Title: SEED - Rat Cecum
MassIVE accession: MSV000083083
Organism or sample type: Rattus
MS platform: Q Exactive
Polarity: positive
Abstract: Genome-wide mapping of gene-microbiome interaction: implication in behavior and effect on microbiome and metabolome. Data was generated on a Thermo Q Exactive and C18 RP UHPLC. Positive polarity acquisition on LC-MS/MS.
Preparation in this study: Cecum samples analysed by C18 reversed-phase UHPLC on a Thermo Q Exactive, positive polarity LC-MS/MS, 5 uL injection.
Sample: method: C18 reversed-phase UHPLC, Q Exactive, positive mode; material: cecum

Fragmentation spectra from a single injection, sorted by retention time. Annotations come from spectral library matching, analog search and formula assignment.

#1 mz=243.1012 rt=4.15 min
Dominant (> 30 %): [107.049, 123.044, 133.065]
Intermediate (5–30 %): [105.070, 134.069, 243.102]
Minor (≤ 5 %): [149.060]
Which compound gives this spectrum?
C15H14O3, seen as [M+H]+. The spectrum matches Equol, Oc1ccc(C2COc3cc(O)ccc3C2)cc1 (MSI level 2). A positional isomer or stereoisomer could give the same spectrum.
Fragment ions: 105.070 C8H9+ (loss of C7H6O3); 107.049 C7H7O+ hydroxybenzyl; 123.044 C7H7O2+ (loss of C8H8O); 133.065 C9H9O+ (loss of C6H6O2); 149.060 C9H9O2+ (loss of C6H6O); 243.102 precursor

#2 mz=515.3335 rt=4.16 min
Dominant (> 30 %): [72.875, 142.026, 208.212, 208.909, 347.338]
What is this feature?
No annotation.

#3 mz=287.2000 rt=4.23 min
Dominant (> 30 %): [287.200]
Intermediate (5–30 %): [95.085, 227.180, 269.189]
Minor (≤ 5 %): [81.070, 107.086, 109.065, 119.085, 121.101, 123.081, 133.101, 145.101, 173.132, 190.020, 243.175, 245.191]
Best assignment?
Ion formula C19H27O2+; adduct and structure open.
Fragment ions: 81.070 C6H9+; 95.085 C7H11+ (loss of C12H16O2); 107.086 C8H11+ (loss of C11H16O2); 109.065 C7H9O+ (loss of C12H18O); 119.085 C9H11+ (loss of C10H16O2); 121.101 C9H13+ (loss of C10H14O2); 123.081 C8H11O+ (loss of C11H16O); 133.101 C10H13+ (loss of C9H14O2); 145.101 C11H13+ (loss of C8H14O2); 173.132 C13H17+ (loss of C6H10O2); 227.180 C17H23+ (loss of C2H4O2); 243.175 C17H23O+ (loss of C2H4O); 245.191 C17H25O+ (loss of C2H2O); 269.189 C19H25O+ (loss of H2O); 287.200 precursor
Structure candidates for C19H26O2 [M+H]+, most likely first: CC12CCC3C(CCC4CC(=O)CCC43C)C1=CC(=O)C2 (25%); androst-5-ene-3,17-dione, CC12CCC3C(CC=C4CC(=O)CCC43C)C1CCC2=O (9%); CCC12CCC3C4CCC(=O)C=C4CCC3C1CCC2=O (6%); CC12CCCC1C1CCC3CC(=O)C=CC3(C)C1C(=O)C2 (5%); not listed (55%)

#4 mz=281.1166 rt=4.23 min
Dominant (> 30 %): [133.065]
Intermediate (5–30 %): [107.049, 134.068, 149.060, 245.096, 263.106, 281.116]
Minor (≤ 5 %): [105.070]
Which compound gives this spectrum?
Ion formula C18H17O3+; adduct and structure open.
Fragment ions: 107.049 C7H7O+ (loss of C11H10O2); 133.065 C9H9O+ (loss of C9H8O2); 149.060 C9H9O2+ (loss of C9H8O); 245.096 C18H13O+ (loss of 2 H2O); 263.106 C18H15O2+ (loss of H2O); 281.116 precursor

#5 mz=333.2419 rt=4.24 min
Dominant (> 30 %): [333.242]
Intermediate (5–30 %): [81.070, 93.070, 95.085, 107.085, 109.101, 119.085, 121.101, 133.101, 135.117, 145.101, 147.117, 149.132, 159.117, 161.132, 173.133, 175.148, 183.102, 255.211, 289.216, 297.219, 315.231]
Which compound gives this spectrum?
Ion formula C21H33O3+; adduct and structure open.
Fragment ions: 81.070 C6H9+; 93.070 C7H9+; 95.085 C7H11+; 107.085 C8H11+; 109.101 C8H13+; 119.085 C9H11+; 121.101 C9H13+; 133.101 C10H13+; 135.117 C10H15+ (loss of C11H18O3); 145.101 C11H13+ (loss of C10H20O3); 147.117 C11H15+ (loss of C10H18O3); 149.132 C11H17+ (loss of C10H16O3); 159.117 C12H15+ (loss of C9H18O3); 161.132 C12H17+ (loss of C9H16O3); 173.133 C13H17+ (loss of C8H16O3); 175.148 C13H19+ (loss of C8H14O3); 183.102 C10H15O3+ (loss of C11H18); 255.211 C19H27+ (loss of C2H6O3); 289.216 C19H29O2+ (loss of C2H4O); 315.231 C21H31O2+ (loss of H2O); 333.242 precursor

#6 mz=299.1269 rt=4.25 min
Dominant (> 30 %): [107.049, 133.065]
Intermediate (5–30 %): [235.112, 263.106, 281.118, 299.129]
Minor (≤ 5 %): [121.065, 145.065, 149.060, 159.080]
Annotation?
[M+H]+, C18H18O4, c1cc(O)cc(CC2C(=O)OCC2Cc2cccc(O)c2)c1, Enterolactone [level 2].
Fragment ions: 107.049 C7H7O+ (loss of C11H12O3); 121.065 C8H9O+ (loss of C10H10O3); 133.065 C9H9O+ (loss of C9H10O3); 145.065 C10H9O+ (loss of C8H10O3); 149.060 C9H9O2+ (loss of C9H10O2); 159.080 C11H11O+ (loss of C7H8O3); 235.112 C17H15O+ (loss of CH2O2 + H2O); 263.106 C18H15O2+ (loss of 2 H2O); 281.118 C18H17O3+ (loss of H2O); 299.129 precursor

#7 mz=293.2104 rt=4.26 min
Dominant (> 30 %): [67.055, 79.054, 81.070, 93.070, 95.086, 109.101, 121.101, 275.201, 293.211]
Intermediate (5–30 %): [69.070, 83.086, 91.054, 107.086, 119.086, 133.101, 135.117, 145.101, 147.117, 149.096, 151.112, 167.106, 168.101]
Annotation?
Ion formula C18H29O3+; adduct and structure open.
Fragment ions: 67.055 C5H7+; 69.070 C5H9+; 79.054 C6H7+; 81.070 C6H9+; 83.086 C6H11+; 91.054 C7H7+; 93.070 C7H9+; 95.086 C7H11+ (loss of C11H18O3); 107.086 C8H11+ (loss of C10H18O3); 109.101 C8H13+ (loss of C10H16O3); 119.086 C9H11+ (loss of C9H18O3); 121.101 C9H13+ (loss of C9H16O3); 133.101 C10H13+ (loss of C8H16O3); 135.117 C10H15+ (loss of C8H14O3); 145.101 C11H13+ (loss of C7H16O3); 147.117 C11H15+ (loss of C7H14O3); 149.096 C10H13O+ (loss of C8H16O2); 151.112 C10H15O+ (loss of C8H14O2); 167.106 C10H15O2+ (loss of C8H14O); 275.201 C18H27O2+ (loss of H2O); 293.211 precursor

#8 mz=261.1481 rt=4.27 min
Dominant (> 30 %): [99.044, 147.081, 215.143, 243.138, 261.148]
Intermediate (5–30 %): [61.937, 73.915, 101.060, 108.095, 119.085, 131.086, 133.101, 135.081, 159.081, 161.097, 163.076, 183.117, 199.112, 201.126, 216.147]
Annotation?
Ion formula C16H21O3+; adduct and structure open.
Fragment ions: 99.044 C5H7O2+ (loss of C11H14O); 101.060 C5H9O2+ (loss of C11H12O); 119.085 C9H11+ (loss of C7H10O3); 131.086 C10H11+ (loss of C6H10O3); 133.101 C10H13+ (loss of C6H8O3); 135.081 C9H11O+ (loss of C7H10O2); 147.081 C10H11O+ (loss of C6H10O2); 159.081 C11H11O+ (loss of C5H10O2); 161.097 C11H13O+ (loss of C5H8O2); 163.076 C10H11O2+ (loss of C6H10O); 183.117 C14H15+ (loss of C2H6O3); 199.112 C14H15O+ (loss of C2H6O2); 215.143 C15H19O+ (loss of CH2O2); 243.138 C16H19O2+ (loss of H2O); 261.148 precursor

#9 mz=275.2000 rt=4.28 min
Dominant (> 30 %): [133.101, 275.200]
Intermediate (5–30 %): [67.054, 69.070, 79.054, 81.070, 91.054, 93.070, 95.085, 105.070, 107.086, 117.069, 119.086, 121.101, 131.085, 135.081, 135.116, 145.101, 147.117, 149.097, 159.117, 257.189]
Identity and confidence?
Ion formula C18H27O2+; adduct and structure open.
Fragment ions: 67.054 C5H7+; 69.070 C5H9+; 79.054 C6H7+ (loss of C12H20O2); 81.070 C6H9+ (loss of C12H18O2); 91.054 C7H7+ (loss of C11H20O2); 93.070 C7H9+ (loss of C11H18O2); 95.085 C7H11+ (loss of C11H16O2); 105.070 C8H9+ (loss of C10H18O2); 107.086 C8H11+ (loss of C10H16O2); 117.069 C9H9+ (loss of C9H18O2); 119.086 C9H11+ (loss of C9H16O2); 121.101 C9H13+ (loss of C9H14O2); 131.085 C10H11+ (loss of C8H16O2); 133.101 C10H13+ (loss of C8H14O2); 135.081 C9H11O+ (loss of C9H16O); 135.116 C10H15+ (loss of C8H12O2); 145.101 C11H13+ (loss of C7H14O2); 147.117 C11H15+ (loss of C7H12O2); 149.097 C10H13O+ (loss of C8H14O); 159.117 C12H15+ (loss of C6H12O2); 257.189 C18H25O+ (loss of H2O); 275.200 precursor

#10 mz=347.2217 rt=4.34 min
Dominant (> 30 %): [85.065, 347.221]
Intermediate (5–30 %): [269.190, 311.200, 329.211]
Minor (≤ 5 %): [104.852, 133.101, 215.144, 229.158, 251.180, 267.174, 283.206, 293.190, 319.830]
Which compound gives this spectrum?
C21H31O4+; most likely C21H30O4 as [M+H]+. No structure assigned.
Fragment ions: 85.065 C5H9O+; 133.101 C10H13+; 229.158 C16H21O+ (loss of C5H10O3); 251.180 C19H23+ (loss of C2H8O4); 267.174 C19H23O+ (loss of C2H8O3); 269.190 C19H25O+ (loss of C2H6O3); 283.206 C20H27O+ (loss of CH2O2 + H2O); 293.190 C21H25O+ (loss of 3 H2O); 311.200 C21H27O2+ (loss of 2 H2O); 329.211 C21H29O3+ (loss of H2O); 347.221 precursor
Structure candidates for C21H30O4 [M+H]+, most likely first: CC(=O)C1CCC2C3=CC(=O)C4CC(O)CCC4(C)C3C(O)CC12C (11%); CC(=O)C1CCC2C3=CC(=O)C4CC(O)C(O)CC4(C)C3CCC12C (6%); CC(=O)C1CCC2C3C(=O)C=C4CC(O)CCC4(C)C3C(O)CC12C (5%); CC(=O)C1CCC2C3CC(O)C4=CC(=O)CC(O)C4(C)C3CCC12C (4%); not listed (74%)

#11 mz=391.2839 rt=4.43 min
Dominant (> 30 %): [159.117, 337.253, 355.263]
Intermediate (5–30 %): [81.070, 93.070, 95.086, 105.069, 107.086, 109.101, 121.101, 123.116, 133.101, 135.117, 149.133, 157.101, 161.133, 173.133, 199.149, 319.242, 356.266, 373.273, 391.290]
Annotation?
Ion formula C24H39O4+; adduct and structure open.
Fragment ions: 81.070 C6H9+; 93.070 C7H9+; 95.086 C7H11+; 105.069 C8H9+; 107.086 C8H11+; 109.101 C8H13+; 121.101 C9H13+; 123.116 C9H15+; 133.101 C10H13+; 135.117 C10H15+; 149.133 C11H17+; 157.101 C12H13+; 159.117 C12H15+; 161.133 C12H17+; 173.133 C13H17+; 199.149 C15H19+ (loss of C9H20O4); 319.242 C24H31+ (loss of H8O4); 337.253 C24H33O+ (loss of 3 H2O); 355.263 C24H35O2+ (loss of 2 H2O); 373.273 C24H37O3+ (loss of H2O)

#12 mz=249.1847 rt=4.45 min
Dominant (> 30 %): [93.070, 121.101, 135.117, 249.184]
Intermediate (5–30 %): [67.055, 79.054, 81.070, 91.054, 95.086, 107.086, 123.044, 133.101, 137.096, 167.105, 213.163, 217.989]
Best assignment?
Ion formula C16H25O2+; adduct and structure open.
Fragment ions: 67.055 C5H7+ (loss of C11H18O2); 79.054 C6H7+ (loss of C10H18O2); 81.070 C6H9+ (loss of C10H16O2); 91.054 C7H7+ (loss of C9H18O2); 93.070 C7H9+ (loss of C9H16O2); 95.086 C7H11+ (loss of C9H14O2); 107.086 C8H11+ (loss of C8H14O2); 121.101 C9H13+ (loss of C7H12O2); 123.044 C7H7O2+ (loss of C9H18); 133.101 C10H13+ (loss of C6H12O2); 135.117 C10H15+ (loss of C6H10O2); 137.096 C9H13O+ (loss of C7H12O); 213.163 C16H21+ (loss of 2 H2O); 249.184 precursor

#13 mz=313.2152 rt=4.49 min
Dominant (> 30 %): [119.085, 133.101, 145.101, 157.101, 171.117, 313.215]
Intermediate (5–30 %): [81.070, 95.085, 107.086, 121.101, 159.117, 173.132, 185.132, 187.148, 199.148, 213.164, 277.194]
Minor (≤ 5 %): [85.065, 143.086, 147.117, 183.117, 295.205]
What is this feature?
Tentative composition C21H29O2+.
Fragment ions: 81.070 C6H9+; 85.065 C5H9O+; 95.085 C7H11+; 107.086 C8H11+; 119.085 C9H11+ (loss of C12H18O2); 121.101 C9H13+ (loss of C12H16O2); 133.101 C10H13+ (loss of C11H16O2); 143.086 C11H11+ (loss of C10H18O2); 145.101 C11H13+ (loss of C10H16O2); 147.117 C11H15+ (loss of C10H14O2); 157.101 C12H13+ (loss of C9H16O2); 159.117 C12H15+ (loss of C9H14O2); 171.117 C13H15+ (loss of C8H14O2); 173.132 C13H17+ (loss of C8H12O2); 183.117 C14H15+ (loss of C7H14O2); 185.132 C14H17+ (loss of C7H12O2); 187.148 C14H19+ (loss of C7H10O2); 199.148 C15H19+ (loss of C6H10O2); 213.164 C16H21+ (loss of C5H8O2); 277.194 C21H25+ (loss of 2 H2O); 295.205 C21H27O+ (loss of H2O); 313.215 precursor

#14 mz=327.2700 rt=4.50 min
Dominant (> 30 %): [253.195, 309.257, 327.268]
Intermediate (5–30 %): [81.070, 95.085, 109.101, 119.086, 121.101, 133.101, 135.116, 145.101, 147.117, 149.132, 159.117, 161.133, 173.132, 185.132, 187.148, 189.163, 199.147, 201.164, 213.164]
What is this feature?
Ion formula C23H35O+; adduct and structure open. Likely class: Steroids and steroid derivatives.
Fragment ions: 81.070 C6H9+; 95.085 C7H11+; 109.101 C8H13+; 119.086 C9H11+; 121.101 C9H13+; 133.101 C10H13+ (loss of C13H22O); 135.116 C10H15+ (loss of C13H20O); 145.101 C11H13+ (loss of C12H22O); 147.117 C11H15+ (loss of C12H20O); 149.132 C11H17+ (loss of C12H18O); 159.117 C12H15+ (loss of C11H20O); 161.133 C12H17+ (loss of C11H18O); 173.132 C13H17+ (loss of C10H18O); 185.132 C14H17+ (loss of C9H18O); 187.148 C14H19+ (loss of C9H16O); 189.163 C14H21+ (loss of C9H14O); 199.147 C15H19+ (loss of C8H16O); 201.164 C15H21+ (loss of C8H14O); 213.164 C16H21+ (loss of C7H14O); 253.195 C19H25+ (loss of C4H10O); 309.257 C23H33+ (loss of H2O); 327.268 precursor
Structure candidates, most likely first: CC(=O)C(C)C1CCC2C3CC=C4CC(O)CCC4(C)C3CCC12C as [M+H-H2O]+ (8%); C#CC(C)C1CCC2C3CC=C4CC(O)CCC4(C)C3CCC12C as [M+H]+ (7%); not listed (85%)

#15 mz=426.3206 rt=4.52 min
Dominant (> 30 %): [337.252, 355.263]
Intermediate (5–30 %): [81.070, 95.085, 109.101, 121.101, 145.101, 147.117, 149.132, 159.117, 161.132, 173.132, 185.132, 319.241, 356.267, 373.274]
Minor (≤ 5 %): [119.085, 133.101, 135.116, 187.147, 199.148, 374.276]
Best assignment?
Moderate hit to cholic acid, CC(CCC(=O)O)C1CCC2C3C(O)CC4CC(O)CCC4(C)C3CC(O)C12C; C24H40O5 as [M+NH4]+. The formula is firmer than the structure.
Fragment ions: 81.070 C6H9+; 95.085 C7H11+; 109.101 C8H13+; 119.085 C9H11+; 121.101 C9H13+; 133.101 C10H13+; 135.116 C10H15+; 145.101 C11H13+; 147.117 C11H15+; 149.132 C11H17+; 159.117 C12H15+; 161.132 C12H17+; 173.132 C13H17+; 185.132 C14H17+; 187.147 C14H19+; 199.148 C15H19+; 337.252 C24H33O+ (loss of H11NO4); 355.263 C24H35O2+ (loss of H9NO3); 373.274 C24H37O3+ (loss of 2 H2O + NH3)

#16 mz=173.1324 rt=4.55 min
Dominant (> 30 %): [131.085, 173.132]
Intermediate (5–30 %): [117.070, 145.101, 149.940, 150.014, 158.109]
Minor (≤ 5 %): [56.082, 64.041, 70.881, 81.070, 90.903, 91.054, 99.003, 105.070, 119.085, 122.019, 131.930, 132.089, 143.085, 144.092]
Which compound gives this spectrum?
Ion formula C13H17+; adduct and structure open.
Fragment ions: 81.070 C6H9+ (loss of C7H8); 91.054 C7H7+ (loss of C6H10); 105.070 C8H9+ (loss of C5H8); 117.070 C9H9+ (loss of C4H8); 119.085 C9H11+ (loss of C4H6); 131.085 C10H11+ (loss of C3H6); 143.085 C11H11+ (loss of C2H6); 145.101 C11H13+ (loss of C2H4); 158.109 C12H14+•; 173.132 precursor
Structure candidates, most likely first: 4,6,7-trimethyl-1,2,3,4-tetrahydronaphthalen-1-ol, Cc1cc2c(cc1C)C(O)CCC2C as [M+H-H2O]+ (10%); 2,2,4,7-tetramethyl-1,3-dihydroinden-1-ol, Cc1ccc(C)c2c1CC(C)(C)C2O as [M+H-H2O]+ (4%); 1,1,6-Trimethyl-1,2-dihydronaphthalene, Cc1ccc2c(c1)C=CCC2(C)C as [M+H]+ (3%); not listed (83%)

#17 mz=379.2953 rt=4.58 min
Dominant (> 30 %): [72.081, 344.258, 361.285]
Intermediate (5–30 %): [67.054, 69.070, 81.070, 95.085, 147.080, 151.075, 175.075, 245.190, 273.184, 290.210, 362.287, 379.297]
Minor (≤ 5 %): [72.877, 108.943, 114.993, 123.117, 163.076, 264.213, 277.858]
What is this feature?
C22H39N2O3+; most likely C22H38N2O3 as [M+H]+. No structure assigned.
Fragment ions: 67.054 C5H7+; 69.070 C5H9+; 72.081 C4H10N+; 81.070 C6H9+; 95.085 C7H11+; 123.117 C9H15+; 147.080 C10H11O+; 151.075 C9H11O2+; 163.076 C10H11O2+; 175.075 C11H11O2+; 245.190 C17H25O+ (loss of C5H14N2O2); 290.210 C18H28NO2+ (loss of C4H11NO); 344.258 C22H34NO2+ (loss of H2O + NH3); 361.285 C22H37N2O2+ (loss of H2O); 379.297 precursor

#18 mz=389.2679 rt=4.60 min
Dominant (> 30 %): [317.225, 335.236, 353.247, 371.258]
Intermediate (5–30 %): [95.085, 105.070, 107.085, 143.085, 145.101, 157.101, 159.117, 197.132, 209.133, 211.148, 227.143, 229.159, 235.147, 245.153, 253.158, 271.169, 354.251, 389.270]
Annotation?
Ion formula C24H37O4+; adduct and structure open. Likely class: Steroids and steroid derivatives.
Fragment ions: 95.085 C7H11+; 105.070 C8H9+; 107.085 C8H11+; 143.085 C11H11+; 145.101 C11H13+; 157.101 C12H13+; 159.117 C12H15+; 197.132 C15H17+ (loss of C9H20O4); 209.133 C16H17+ (loss of C8H20O4); 211.148 C16H19+ (loss of C8H18O4); 227.143 C16H19O+ (loss of C8H18O3); 229.159 C16H21O+ (loss of C8H16O3); 245.153 C16H21O2+ (loss of C8H16O2); 271.169 C18H23O2+ (loss of C6H14O2); 317.225 C24H29+ (loss of H8O4); 335.236 C24H31O+ (loss of 3 H2O); 353.247 C24H33O2+ (loss of 2 H2O); 371.258 C24H35O3+ (loss of H2O); 389.270 precursor

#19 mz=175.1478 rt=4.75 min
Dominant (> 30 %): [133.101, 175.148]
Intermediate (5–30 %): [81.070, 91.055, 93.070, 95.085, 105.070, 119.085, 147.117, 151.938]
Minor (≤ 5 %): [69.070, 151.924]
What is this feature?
Ion formula C13H19+; adduct and structure open.
Fragment ions: 69.070 C5H9+ (loss of C8H10); 81.070 C6H9+ (loss of C7H10); 91.055 C7H7+ (loss of C6H12); 93.070 C7H9+ (loss of C6H10); 95.085 C7H11+ (loss of C6H8); 105.070 C8H9+ (loss of C5H10); 119.085 C9H11+ (loss of C4H8); 133.101 C10H13+ (loss of C3H6); 147.117 C11H15+ (loss of C2H4); 175.148 precursor

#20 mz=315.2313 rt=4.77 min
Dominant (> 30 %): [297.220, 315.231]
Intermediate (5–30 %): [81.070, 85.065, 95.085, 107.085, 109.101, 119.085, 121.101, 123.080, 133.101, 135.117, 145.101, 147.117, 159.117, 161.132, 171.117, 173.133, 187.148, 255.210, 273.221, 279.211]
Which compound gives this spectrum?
Ion formula C21H31O2+; adduct and structure open. Likely class: Steroids and steroid derivatives.
Fragment ions: 81.070 C6H9+; 85.065 C5H9O+; 95.085 C7H11+; 107.085 C8H11+; 109.101 C8H13+; 119.085 C9H11+ (loss of C12H20O2); 121.101 C9H13+ (loss of C12H18O2); 123.080 C8H11O+ (loss of C13H20O); 133.101 C10H13+ (loss of C11H18O2); 135.117 C10H15+ (loss of C11H16O2); 145.101 C11H13+ (loss of C10H18O2); 147.117 C11H15+ (loss of C10H16O2); 159.117 C12H15+ (loss of C9H16O2); 161.132 C12H17+ (loss of C9H14O2); 171.117 C13H15+ (loss of C8H16O2); 173.133 C13H17+ (loss of C8H14O2); 187.148 C14H19+ (loss of C7H12O2); 255.210 C19H27+ (loss of C2H4O2); 273.221 C19H29O+ (loss of C2H2O); 279.211 C21H27+ (loss of 2 H2O); 297.220 C21H29O+ (loss of H2O); 315.231 precursor

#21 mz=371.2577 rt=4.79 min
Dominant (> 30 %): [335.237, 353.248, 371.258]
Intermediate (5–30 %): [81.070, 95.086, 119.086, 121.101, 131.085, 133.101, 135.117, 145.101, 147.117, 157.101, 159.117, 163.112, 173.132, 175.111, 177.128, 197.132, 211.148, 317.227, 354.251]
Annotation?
Ion formula C24H35O3+; adduct and structure open.
Fragment ions: 81.070 C6H9+; 95.086 C7H11+; 119.086 C9H11+; 121.101 C9H13+; 131.085 C10H11+; 133.101 C10H13+; 135.117 C10H15+; 145.101 C11H13+; 147.117 C11H15+; 157.101 C12H13+; 159.117 C12H15+; 163.112 C11H15O+; 173.132 C13H17+ (loss of C11H18O3); 175.111 C12H15O+ (loss of C12H20O2); 177.128 C12H17O+ (loss of C12H18O2); 197.132 C15H17+ (loss of C9H18O3); 211.148 C16H19+ (loss of C8H16O3); 317.227 C24H29+ (loss of 3 H2O); 335.237 C24H31O+ (loss of 2 H2O); 353.248 C24H33O2+ (loss of H2O); 371.258 precursor

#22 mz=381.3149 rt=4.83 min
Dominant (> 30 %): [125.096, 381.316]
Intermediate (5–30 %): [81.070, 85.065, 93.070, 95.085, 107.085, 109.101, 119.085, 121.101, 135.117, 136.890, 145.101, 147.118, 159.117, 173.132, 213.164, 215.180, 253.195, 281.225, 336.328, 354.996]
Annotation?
Ion formula C27H41O+; adduct and structure open.
Fragment ions: 81.070 C6H9+; 85.065 C5H9O+; 93.070 C7H9+; 95.085 C7H11+; 107.085 C8H11+; 109.101 C8H13+; 119.085 C9H11+; 121.101 C9H13+; 125.096 C8H13O+; 135.117 C10H15+; 145.101 C11H13+; 147.118 C11H15+; 159.117 C12H15+; 173.132 C13H17+; 213.164 C16H21+ (loss of C11H20O); 215.180 C16H23+ (loss of C11H18O); 253.195 C19H25+ (loss of C8H16O); 381.316 precursor

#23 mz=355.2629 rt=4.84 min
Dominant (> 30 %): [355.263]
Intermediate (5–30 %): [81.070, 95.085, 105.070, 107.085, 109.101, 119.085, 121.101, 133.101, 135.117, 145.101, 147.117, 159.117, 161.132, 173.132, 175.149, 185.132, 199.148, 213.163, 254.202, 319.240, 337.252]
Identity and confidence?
Ion formula C24H35O2+; adduct and structure open. Likely class: Steroids and steroid derivatives. Possibly formed in the source.
Fragment ions: 81.070 C6H9+; 95.085 C7H11+; 105.070 C8H9+; 107.085 C8H11+; 109.101 C8H13+; 119.085 C9H11+; 121.101 C9H13+; 133.101 C10H13+; 135.117 C10H15+; 145.101 C11H13+; 147.117 C11H15+; 159.117 C12H15+ (loss of C12H20O2); 161.132 C12H17+ (loss of C12H18O2); 173.132 C13H17+ (loss of C11H18O2); 175.149 C13H19+ (loss of C11H16O2); 185.132 C14H17+ (loss of C10H18O2); 199.148 C15H19+ (loss of C9H16O2); 213.163 C16H21+ (loss of C8H14O2); 254.202 C19H26+•; 337.252 C24H33O+ (loss of H2O); 355.263 precursor

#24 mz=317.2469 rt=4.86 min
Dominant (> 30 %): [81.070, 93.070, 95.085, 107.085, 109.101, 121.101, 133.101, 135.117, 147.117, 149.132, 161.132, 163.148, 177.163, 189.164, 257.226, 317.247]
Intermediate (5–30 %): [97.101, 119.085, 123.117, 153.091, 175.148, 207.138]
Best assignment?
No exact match. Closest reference: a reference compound, CC(CC(=O)O)C1CCC2C3CC(O)C4CC(O)CCC4(C)C3CCC12C ([M+H-2H2O]+ 343.2632), shifted by -26.0157 (-C2H2). Ion formula C21H33O2+. The formula is firmer than the structure.
Fragment ions: 81.070 C6H9+; 93.070 C7H9+; 95.085 C7H11+; 107.085 C8H11+; 109.101 C8H13+; 119.085 C9H11+ (loss of C12H22O2); 121.101 C9H13+ (loss of C12H20O2); 123.117 C9H15+ (loss of C12H18O2); 133.101 C10H13+ (loss of C11H20O2); 135.117 C10H15+ (loss of C11H18O2); 147.117 C11H15+ (loss of C10H18O2); 149.132 C11H17+ (loss of C10H16O2); 153.091 C9H13O2+ (loss of C12H20); 161.132 C12H17+ (loss of C9H16O2); 163.148 C12H19+ (loss of C9H14O2); 175.148 C13H19+ (loss of C8H14O2); 189.164 C14H21+ (loss of C7H12O2); 207.138 C13H19O2+ (loss of C8H14); 257.226 C19H29+ (loss of C2H4O2); 317.247 precursor

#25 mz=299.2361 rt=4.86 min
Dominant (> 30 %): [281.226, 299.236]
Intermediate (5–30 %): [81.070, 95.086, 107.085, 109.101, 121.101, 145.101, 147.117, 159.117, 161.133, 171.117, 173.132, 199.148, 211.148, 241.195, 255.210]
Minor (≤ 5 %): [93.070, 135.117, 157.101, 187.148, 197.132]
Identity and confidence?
Ion formula C21H31O+; adduct and structure open.
Fragment ions: 81.070 C6H9+; 93.070 C7H9+; 95.086 C7H11+; 107.085 C8H11+ (loss of C13H20O); 109.101 C8H13+ (loss of C13H18O); 121.101 C9H13+ (loss of C12H18O); 135.117 C10H15+ (loss of C11H16O); 145.101 C11H13+ (loss of C10H18O); 147.117 C11H15+ (loss of C10H16O); 157.101 C12H13+ (loss of C9H18O); 159.117 C12H15+ (loss of C9H16O); 161.133 C12H17+ (loss of C9H14O); 171.117 C13H15+ (loss of C8H16O); 173.132 C13H17+ (loss of C8H14O); 187.148 C14H19+ (loss of C7H12O); 197.132 C15H17+ (loss of C6H14O); 199.148 C15H19+ (loss of C6H12O); 211.148 C16H19+ (loss of C5H12O); 241.195 C18H25+ (loss of C3H6O); 255.210 C19H27+ (loss of C2H4O); 281.226 C21H29+ (loss of H2O); 299.236 precursor
